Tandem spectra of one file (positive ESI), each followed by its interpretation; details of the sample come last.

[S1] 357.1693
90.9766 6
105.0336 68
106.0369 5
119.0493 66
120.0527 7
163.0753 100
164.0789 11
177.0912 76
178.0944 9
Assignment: C21H25O5+; most likely C21H24O5 as [M+H]+. No structure assigned. Likely class: Benzene and substituted derivatives. It comes off at 5.8 min.
Fragment ions: 177.0912 C11H13O2+ (loss of C10H12O3); 163.0753 C10H11O2+ (loss of C11H14O3); 119.0493 C8H7O+; 105.0336 C7H5O+

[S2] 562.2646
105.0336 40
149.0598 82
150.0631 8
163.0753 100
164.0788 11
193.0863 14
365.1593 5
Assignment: C29H40NO10+; most likely C29H36O10 as [M+NH4]+. No structure assigned. It comes off at 5.8 min.
Fragment ions: 365.1593 C19H25O7+ (loss of C10H15NO3); 193.0863 C11H13O3+; 163.0753 C10H11O2+; 149.0598 C9H9O2+; 105.0336 C7H5O+

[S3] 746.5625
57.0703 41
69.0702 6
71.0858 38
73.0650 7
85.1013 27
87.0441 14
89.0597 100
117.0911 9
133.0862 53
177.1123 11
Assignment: C37H80NO13+; most likely C37H76O13 as [M+NH4]+. No structure assigned. It comes off at 5.8 min.
Structure candidates for C37H76O13 [M+NH4]+, most likely first: CCCCCCCCCCCCCOCCOCCOCCOCCOCCOCCOCCOCCOCCOCCOCCOCCO 0.30; CC(C)CCCCCCCCCCOCCOCCOCCOCCOCCOCCOCCOCCOCCOCCOCCOCCO 0.06; other 0.64
Fragment ions: 177.1123 C8H17O4+; 133.0862 C6H13O3+; 117.0911 C6H13O2+; 89.0597 C4H9O2+; 87.0441 C4H7O2+; 85.1013 C6H13+; 73.0650 C4H9O+; 71.0858 C5H11+; 69.0702 C5H9+; 57.0703 C4H9+

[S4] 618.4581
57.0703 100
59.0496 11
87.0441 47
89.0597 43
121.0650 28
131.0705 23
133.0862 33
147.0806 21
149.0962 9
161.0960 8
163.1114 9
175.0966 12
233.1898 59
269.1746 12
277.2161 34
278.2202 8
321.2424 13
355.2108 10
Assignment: C33H64NO9+; most likely C33H60O9 as [M+NH4]+. No structure assigned. It comes off at 6.1 min.
Fragment ions: 321.2424 C20H33O3+; 277.2161 C18H29O2+; 269.1746 C15H25O4+; 233.1898 C16H25O+; 175.0966 C8H15O4+; 163.1114 C11H15O+; 161.0960 C11H13O+; 149.0962 C10H13O+; 147.0806 C10H11O+; 131.0705 C6H11O3+; 121.0650 C8H9O+; 87.0441 C4H7O2+; 59.0496 C3H7O+; 57.0703 C4H9+

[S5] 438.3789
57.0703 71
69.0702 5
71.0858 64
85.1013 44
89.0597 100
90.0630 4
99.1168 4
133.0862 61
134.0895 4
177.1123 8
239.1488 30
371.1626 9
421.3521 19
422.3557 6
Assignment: C23H52NO6+; most likely C23H48O6 as [M+NH4]+. No structure assigned. It comes off at 5.9 min.
Structure candidates for C23H48O6 [M+NH4]+, most likely first: 2-[2-[2-[2-(2-tridecoxyethoxy)ethoxy]ethoxy]ethoxy]ethanol, CCCCCCCCCCCCCOCCOCCOCCOCCOCCO 0.30; other 0.70
Fragment ions: 421.3521 C23H49O6+ (loss of NH3); 239.1488 C10H23O6+ (loss of C13H29N); 99.1168 C7H15+; 85.1013 C6H13+; 71.0858 C5H11+; 69.0702 C5H9+; 57.0703 C4H9+

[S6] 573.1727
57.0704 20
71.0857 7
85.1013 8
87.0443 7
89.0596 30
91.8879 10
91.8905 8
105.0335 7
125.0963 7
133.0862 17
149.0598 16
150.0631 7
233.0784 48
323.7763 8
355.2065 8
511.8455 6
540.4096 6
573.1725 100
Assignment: C30H30NaO10+; most likely C30H30O10 as [M+Na]+. No structure assigned. Another ion of the same compound would help confirm this. It comes off at 5.5 min.
Fragment ions: 573.1725 precursor; 355.2065 C26H27O+; 233.0784 C11H14NaO4+; 149.0598 C9H9O2+; 133.0862 C6H13O3+; 125.0963 C8H13O+; 105.0335 C7H5O+; 89.0596 C4H9O2+; 87.0443 C4H7O2+; 85.1013 C6H13+; 71.0857 C5H11+; 57.0704 C4H9+

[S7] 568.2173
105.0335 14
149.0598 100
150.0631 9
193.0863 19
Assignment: C30H34NO10+; most likely C30H30O10 as [M+NH4]+. No structure assigned. It comes off at 5.5 min.
Structure candidates for C30H30O10 [M+NH4]+, most likely first: O=C(OCCOCCOC(=O)c1ccccc1C(=O)OCCOCCOC(=O)c1ccccc1)c1ccccc1 (in silico) 0.19; other 0.81
Fragment ions: 193.0863 C11H13O3+; 149.0598 C9H9O2+; 105.0335 C7H5O+

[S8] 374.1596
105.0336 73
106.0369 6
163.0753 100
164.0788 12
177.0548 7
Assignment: C20H24NO6+; most likely C20H20O6 as [M+NH4]+. No structure assigned. It comes off at 5.5 min.
Fragment ions: 177.0548 C10H9O3+ (loss of C10H15NO3); 163.0753 C10H11O2+; 105.0336 C7H5O+

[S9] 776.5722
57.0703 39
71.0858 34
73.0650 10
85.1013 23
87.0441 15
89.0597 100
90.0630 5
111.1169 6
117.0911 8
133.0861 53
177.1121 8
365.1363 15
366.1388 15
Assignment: C38H82NO14+; most likely C38H78O14 as [M+NH4]+. No structure assigned. Likely class: Organooxygen compounds. It comes off at 5.6 min.
Structure candidates for C38H78O14 [M+NH4]+, most likely first: CCCCCCCCCCCCOCCOCCOCCOCCOCCOCCOCCOCCOCCOCCOCCOCCOCCO 0.47; other 0.53
Fragment ions: 366.1388 C14H24NO10+; 177.1121 C8H17O4+; 133.0861 C6H13O3+; 117.0911 C6H13O2+; 111.1169 C8H15+; 89.0597 C4H9O2+; 87.0441 C4H7O2+; 85.1013 C6H13+; 73.0650 C4H9O+; 71.0858 C5H11+; 57.0703 C4H9+

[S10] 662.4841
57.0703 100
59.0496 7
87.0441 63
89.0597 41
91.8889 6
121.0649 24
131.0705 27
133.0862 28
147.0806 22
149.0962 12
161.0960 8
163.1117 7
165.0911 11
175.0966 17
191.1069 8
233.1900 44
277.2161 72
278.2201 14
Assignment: C35H68NO10+; most likely C35H64O10 as [M+NH4]+. No structure assigned. It comes off at 6.1 min.
Fragment ions: 277.2161 C18H29O2+; 233.1900 C16H25O+; 191.1069 C12H15O2+; 175.0966 C8H15O4+; 165.0911 C10H13O2+; 163.1117 C11H15O+; 161.0960 C11H13O+; 149.0962 C10H13O+; 147.0806 C10H11O+; 131.0705 C6H11O3+; 121.0649 C8H9O+; 87.0441 C4H7O2+; 59.0496 C3H7O+; 57.0703 C4H9+

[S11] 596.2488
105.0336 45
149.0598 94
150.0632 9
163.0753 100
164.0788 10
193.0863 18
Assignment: C32H38NO10+; most likely C32H34O10 as [M+NH4]+. No structure assigned. It comes off at 5.9 min.
Fragment ions: 193.0863 C11H13O3+; 163.0753 C10H11O2+; 149.0598 C9H9O2+; 105.0336 C7H5O+

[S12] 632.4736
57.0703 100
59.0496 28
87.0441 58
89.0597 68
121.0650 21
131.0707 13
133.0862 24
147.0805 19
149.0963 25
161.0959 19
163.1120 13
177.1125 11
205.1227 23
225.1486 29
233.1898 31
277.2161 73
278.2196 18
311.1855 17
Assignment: C34H66NO9+; most likely C34H62O9 as [M+NH4]+. No structure assigned. It comes off at 6.3 min.
Fragment ions: 311.1855 C17H27O5+; 277.2161 C18H29O2+; 233.1898 C16H25O+; 225.1486 C13H21O3+; 205.1227 C13H17O2+; 163.1120 C11H15O+; 161.0959 C11H13O+; 149.0963 C10H13O+; 147.0805 C10H11O+; 131.0707 C6H11O3+; 121.0650 C8H9O+; 87.0441 C4H7O2+; 59.0496 C3H7O+; 57.0703 C4H9+

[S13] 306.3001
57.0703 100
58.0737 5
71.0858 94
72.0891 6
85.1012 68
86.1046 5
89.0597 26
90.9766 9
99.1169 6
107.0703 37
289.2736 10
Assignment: C17H40NO3+; most likely C17H36O3 as [M+NH4]+. No structure assigned. It comes off at 6.0 min.
Structure candidates for C17H36O3 [M+NH4]+, most likely first: 2-(2-tridecoxyethoxy)ethanol, CCCCCCCCCCCCCOCCOCCO 0.16; other 0.84
Fragment ions: 289.2736 C17H37O3+ (loss of NH3); 107.0703 C4H11O3+ (loss of C13H29N); 99.1169 C7H15+; 85.1012 C6H13+; 71.0858 C5H11+; 57.0703 C4H9+

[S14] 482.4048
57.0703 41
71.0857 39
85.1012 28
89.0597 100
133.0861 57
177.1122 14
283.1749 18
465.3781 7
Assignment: C25H56NO7+; most likely C25H52O7 as [M+NH4]+. No structure assigned. Likely class: Organooxygen compounds. It comes off at 6.1 min.
Structure candidates for C25H52O7 [M+NH4]+, most likely first: CCCCCCCCCCCCCOCCOCCOCCOCCOCCOCCO 0.30; CC(C)CCCCCCCCCCOCCOCCOCCOCCOCCOCCO 0.11; other 0.59
Fragment ions: 465.3781 C25H53O7+ (loss of NH3); 283.1749 C12H27O7+ (loss of C13H29N); 85.1012 C6H13+; 71.0857 C5H11+; 57.0703 C4H9+

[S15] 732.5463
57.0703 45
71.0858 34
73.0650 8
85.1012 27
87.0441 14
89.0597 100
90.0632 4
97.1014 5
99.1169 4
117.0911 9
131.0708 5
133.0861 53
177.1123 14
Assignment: C36H78NO13+; most likely C36H74O13 as [M+NH4]+. No structure assigned. It comes off at 5.6 min.
Structure candidates for C36H74O13 [M+NH4]+, most likely first: CCCCCCCCCCCCOCCOCCOCCOCCOCCOCCOCCOCCOCCOCCOCCOCCO 0.46; other 0.54
Fragment ions: 177.1123 C8H17O4+; 133.0861 C6H13O3+; 131.0708 C6H11O3+; 117.0911 C6H13O2+; 99.1169 C7H15+; 97.1014 C7H13+; 89.0597 C4H9O2+; 87.0441 C4H7O2+; 85.1012 C6H13+; 73.0650 C4H9O+; 71.0858 C5H11+; 57.0703 C4H9+

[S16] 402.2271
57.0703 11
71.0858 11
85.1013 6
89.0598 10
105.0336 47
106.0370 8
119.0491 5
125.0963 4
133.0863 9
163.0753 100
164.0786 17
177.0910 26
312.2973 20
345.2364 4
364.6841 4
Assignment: C23H32NO5+; most likely C23H28O5 as [M+NH4]+. No structure assigned. It comes off at 5.8 min.
Fragment ions: 177.0910 C11H13O2+; 163.0753 C10H11O2+; 125.0963 C8H13O+; 119.0491 C8H7O+; 105.0336 C7H5O+; 85.1013 C6H13+; 71.0858 C5H11+; 57.0703 C4H9+

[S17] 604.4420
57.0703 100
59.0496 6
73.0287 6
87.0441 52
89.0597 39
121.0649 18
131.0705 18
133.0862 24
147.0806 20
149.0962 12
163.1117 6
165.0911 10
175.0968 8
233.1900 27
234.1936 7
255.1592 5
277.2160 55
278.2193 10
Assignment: C32H62NO9+; most likely C32H58O9 as [M+NH4]+. No structure assigned. It comes off at 5.9 min.
Structure candidates for C32H58O9 [M+NH4]+, most likely first: CCOCCOCCOCCOCCOCCOCCOCCOCCOc1ccc(C(C)(C)CC(C)(C)C)cc1 (in silico) 0.18; other 0.82
Fragment ions: 277.2160 C18H29O2+; 255.1592 C14H23O4+; 233.1900 C16H25O+; 175.0968 C8H15O4+; 165.0911 C10H13O2+; 163.1117 C11H15O+; 149.0962 C10H13O+; 147.0806 C10H11O+; 131.0705 C6H11O3+; 121.0649 C8H9O+; 87.0441 C4H7O2+; 73.0287 C3H5O2+; 59.0496 C3H7O+; 57.0703 C4H9+

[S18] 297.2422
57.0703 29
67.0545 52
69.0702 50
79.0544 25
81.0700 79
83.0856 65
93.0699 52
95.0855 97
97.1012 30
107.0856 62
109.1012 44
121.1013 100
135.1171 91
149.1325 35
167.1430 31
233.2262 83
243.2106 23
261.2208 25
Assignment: The ion is C18H33O3+. It comes off at 5.9 min.
Fragment ions: 261.2208 C18H29O+ (loss of 2 H2O); 243.2106 C18H27+ (loss of 3 H2O); 233.2262 C17H29+ (loss of CH2O2 + H2O); 167.1430 C11H19O+ (loss of C7H14O2); 149.1325 C11H17+ (loss of C7H16O3); 135.1171 C10H15+ (loss of C8H18O3); 121.1013 C9H13+ (loss of C9H20O3); 109.1012 C8H13+ (loss of C10H20O3); 107.0856 C8H11+ (loss of C10H22O3); 97.1012 C7H13+; 95.0855 C7H11+; 93.0699 C7H9+; 83.0856 C6H11+; 81.0700 C6H9+; 79.0544 C6H7+; 69.0702 C5H9+; 67.0545 C5H7+; 57.0703 C4H9+

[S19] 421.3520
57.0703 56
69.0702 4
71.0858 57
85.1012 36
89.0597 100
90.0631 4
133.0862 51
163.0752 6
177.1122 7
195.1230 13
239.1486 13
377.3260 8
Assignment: C23H49O6+; most likely C23H48O6 as [M+H]+. No structure assigned. It comes off at 6.0 min.
Structure candidates for C23H48O6 [M+H]+, most likely first: 2-[2-[2-[2-(2-tridecoxyethoxy)ethoxy]ethoxy]ethoxy]ethanol, CCCCCCCCCCCCCOCCOCCOCCOCCOCCO 0.48; other 0.52
Fragment ions: 377.3260 C21H45O5+ (loss of C2H4O); 239.1486 C10H23O6+ (loss of C13H26); 195.1230 C8H19O5+; 85.1012 C6H13+; 71.0858 C5H11+; 69.0702 C5H9+; 57.0703 C4H9+

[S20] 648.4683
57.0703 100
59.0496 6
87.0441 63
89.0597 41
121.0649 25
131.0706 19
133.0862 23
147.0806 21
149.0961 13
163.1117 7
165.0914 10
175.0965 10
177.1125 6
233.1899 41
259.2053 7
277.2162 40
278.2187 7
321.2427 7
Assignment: C34H66NO10+; most likely C34H62O10 as [M+NH4]+. No structure assigned. Likely class: Benzene and substituted derivatives. It comes off at 5.8 min.
Structure candidates for C34H62O10 [M+NH4]+, most likely first: CCOCCOCCOCCOCCOCCOCCOCCOCCOCCOc1ccc(C(C)(C)CC(C)(C)C)cc1 (in silico) 0.19; other 0.81
Fragment ions: 321.2427 C20H33O3+; 277.2162 C18H29O2+; 259.2053 C18H27O+; 233.1899 C16H25O+; 175.0965 C8H15O4+; 165.0914 C10H13O2+; 163.1117 C11H15O+; 149.0961 C10H13O+; 147.0806 C10H11O+; 131.0706 C6H11O3+; 121.0649 C8H9O+; 87.0441 C4H7O2+; 59.0496 C3H7O+; 57.0703 C4H9+

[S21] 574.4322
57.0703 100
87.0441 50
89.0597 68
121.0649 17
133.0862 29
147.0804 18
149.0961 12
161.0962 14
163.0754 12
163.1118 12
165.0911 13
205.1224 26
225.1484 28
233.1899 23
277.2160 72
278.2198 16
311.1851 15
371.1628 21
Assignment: C31H60NO8+; most likely C31H56O8 as [M+NH4]+. No structure assigned. It comes off at 6.2 min.
Fragment ions: 311.1851 C17H27O5+; 277.2160 C18H29O2+; 233.1899 C16H25O+; 225.1484 C13H21O3+; 205.1224 C13H17O2+; 165.0911 C10H13O2+; 163.1118 C11H15O+; 163.0754 C10H11O2+; 161.0962 C11H13O+; 149.0961 C10H13O+; 147.0804 C10H11O+; 121.0649 C8H9O+; 87.0441 C4H7O2+; 57.0703 C4H9+

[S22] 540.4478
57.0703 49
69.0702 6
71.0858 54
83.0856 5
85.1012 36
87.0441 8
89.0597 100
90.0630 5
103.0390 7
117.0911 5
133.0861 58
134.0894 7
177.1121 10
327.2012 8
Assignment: C28H62NO8+; most likely C28H58O8 as [M+NH4]+. No structure assigned. Likely class: Organooxygen compounds. It comes off at 6.1 min.
Structure candidates for C28H58O8 [M+NH4]+, most likely first: CCCCCCCCCCCCCCOCCOCCOCCOCCOCCOCCOCCO 0.48; other 0.52
Fragment ions: 327.2012 C14H31O8+; 117.0911 C6H13O2+; 103.0390 C4H7O3+; 87.0441 C4H7O2+; 85.1012 C6H13+; 83.0856 C6H11+; 71.0858 C5H11+; 69.0702 C5H9+; 57.0703 C4H9+

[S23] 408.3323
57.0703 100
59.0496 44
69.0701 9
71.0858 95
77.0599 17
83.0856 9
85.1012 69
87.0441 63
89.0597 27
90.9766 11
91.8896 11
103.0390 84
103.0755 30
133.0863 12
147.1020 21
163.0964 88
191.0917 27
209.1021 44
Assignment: C21H46NO6+; most likely C21H42O6 as [M+NH4]+. No structure assigned. Likely class: Carboxylic acids and derivatives. It comes off at 6.0 min.
Structure candidates for C21H42O6 [M+NH4]+, most likely first: 2-[2-[2-(2-tridecoxyethoxy)ethoxy]ethoxy]acetic acid, CCCCCCCCCCCCCOCCOCCOCCOCC(=O)O 0.30; other 0.70
Fragment ions: 209.1021 C8H17O6+ (loss of C13H29N); 191.0917 C8H15O5+; 163.0964 C7H15O4+; 147.1020 C7H15O3+; 103.0755 C5H11O2+; 103.0390 C4H7O3+; 87.0441 C4H7O2+; 85.1012 C6H13+; 83.0856 C6H11+; 77.0599 C3H9O2+; 71.0858 C5H11+; 69.0701 C5H9+; 59.0496 C3H7O+; 57.0703 C4H9+

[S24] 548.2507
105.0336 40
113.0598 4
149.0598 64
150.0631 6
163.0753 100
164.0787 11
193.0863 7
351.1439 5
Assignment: C28H38NO10+; most likely C28H34O10 as [M+NH4]+. No structure assigned. It comes off at 5.5 min.
Fragment ions: 351.1439 C18H23O7+ (loss of C10H15NO3); 193.0863 C11H13O3+; 163.0753 C10H11O2+; 149.0598 C9H9O2+; 113.0598 C6H9O2+; 105.0336 C7H5O+

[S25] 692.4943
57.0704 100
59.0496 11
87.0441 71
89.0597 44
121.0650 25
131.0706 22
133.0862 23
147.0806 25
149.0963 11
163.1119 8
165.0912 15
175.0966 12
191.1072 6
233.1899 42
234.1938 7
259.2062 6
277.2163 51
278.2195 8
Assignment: C36H70NO11+; most likely C36H66O11 as [M+NH4]+. No structure assigned. It comes off at 5.8 min.
Structure candidates for C36H66O11 [M+NH4]+, most likely first: CCOCCOCCOCCOCCOCCOCCOCCOCCOCCOCCOc1ccc(C(C)(C)CC(C)(C)C)cc1 (in silico) 0.14; other 0.86
Fragment ions: 277.2163 C18H29O2+; 259.2062 C18H27O+; 233.1899 C16H25O+; 191.1072 C12H15O2+; 175.0966 C8H15O4+; 165.0912 C10H13O2+; 163.1119 C11H15O+; 149.0963 C10H13O+; 147.0806 C10H11O+; 133.0862 C6H13O3+; 131.0706 C6H11O3+; 121.0650 C8H9O+; 89.0597 C4H9O2+; 87.0441 C4H7O2+; 59.0496 C3H7O+; 57.0704 C4H9+

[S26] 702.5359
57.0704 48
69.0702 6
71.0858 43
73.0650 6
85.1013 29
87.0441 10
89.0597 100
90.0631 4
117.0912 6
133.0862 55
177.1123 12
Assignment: C35H76NO12+; most likely C35H72O12 as [M+NH4]+. No structure assigned. It comes off at 5.8 min.
Structure candidates for C35H72O12 [M+NH4]+, most likely first: CCCCCCCCCCCCCOCCOCCOCCOCCOCCOCCOCCOCCOCCOCCOCCO 0.30; CC(C)CCCCCCCCCCOCCOCCOCCOCCOCCOCCOCCOCCOCCOCCOCCO 0.08; other 0.62
Fragment ions: 177.1123 C8H17O4+; 133.0862 C6H13O3+; 117.0912 C6H13O2+; 89.0597 C4H9O2+; 87.0441 C4H7O2+; 85.1013 C6H13+; 73.0650 C4H9O+; 71.0858 C5H11+; 69.0702 C5H9+; 57.0704 C4H9+

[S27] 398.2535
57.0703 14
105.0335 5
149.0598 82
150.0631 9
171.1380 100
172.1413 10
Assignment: C21H36NO6+; most likely C21H32O6 as [M+NH4]+. No structure assigned. Likely class: Benzene and substituted derivatives. It comes off at 5.9 min.
Structure candidates for C21H32O6 [M+NH4]+, most likely first: 2-[2-[2-(2-ethylhexanoyloxy)ethoxy]ethoxy]ethyl benzoate, CCCCC(CC)C(=O)OCCOCCOCCOC(=O)c1ccccc1 0.47; other 0.53
Fragment ions: 171.1380 C10H19O2+; 149.0598 C9H9O2+; 105.0335 C7H5O+; 57.0703 C4H9+

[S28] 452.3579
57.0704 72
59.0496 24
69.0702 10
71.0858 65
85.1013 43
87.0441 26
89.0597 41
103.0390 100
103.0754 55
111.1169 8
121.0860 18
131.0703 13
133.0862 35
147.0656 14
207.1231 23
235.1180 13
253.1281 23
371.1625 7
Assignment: C23H50NO7+; most likely C23H46O7 as [M+NH4]+. No structure assigned. It comes off at 6.0 min.
Structure candidates for C23H46O7 [M+NH4]+, most likely first: CCCCCCCCCCCCCOCCOCCOCCOCCOCC(=O)O 0.30; CCCCCCCCCCCCCOC(=O)COCCOCCOCCOCCO 0.18; other 0.52
Fragment ions: 253.1281 C10H21O7+ (loss of C13H29N); 235.1180 C10H19O6+; 207.1231 C9H19O5+; 147.0656 C6H11O4+; 133.0862 C6H13O3+; 131.0703 C6H11O3+; 121.0860 C5H13O3+; 111.1169 C8H15+; 103.0754 C5H11O2+; 103.0390 C4H7O3+; 89.0597 C4H9O2+; 87.0441 C4H7O2+; 85.1013 C6H13+; 71.0858 C5H11+; 69.0702 C5H9+; 59.0496 C3H7O+; 57.0704 C4H9+

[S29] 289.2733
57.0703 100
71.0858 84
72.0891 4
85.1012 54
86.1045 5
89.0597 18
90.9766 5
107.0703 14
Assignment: C17H37O3+; most likely C17H36O3 as [M+H]+. No structure assigned. It comes off at 6.0 min.
Structure candidates for C17H36O3 [M+H]+, most likely first: 2-(2-tridecoxyethoxy)ethanol, CCCCCCCCCCCCCOCCOCCO 0.27; other 0.73
Fragment ions: 107.0703 C4H11O3+ (loss of C13H26); 85.1012 C6H13+; 71.0858 C5H11+; 57.0703 C4H9+

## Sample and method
Source: Homo sapiens
Acquired on: Q Exactive
Study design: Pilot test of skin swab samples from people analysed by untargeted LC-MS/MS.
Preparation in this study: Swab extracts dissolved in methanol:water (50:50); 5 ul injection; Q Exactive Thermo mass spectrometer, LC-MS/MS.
Sample metadata: material: skin swab; extract: methanol:water (50:50); method: Q Exactive, LC-MS/MS
Dataset: CMI Loreal pilot swab samples test
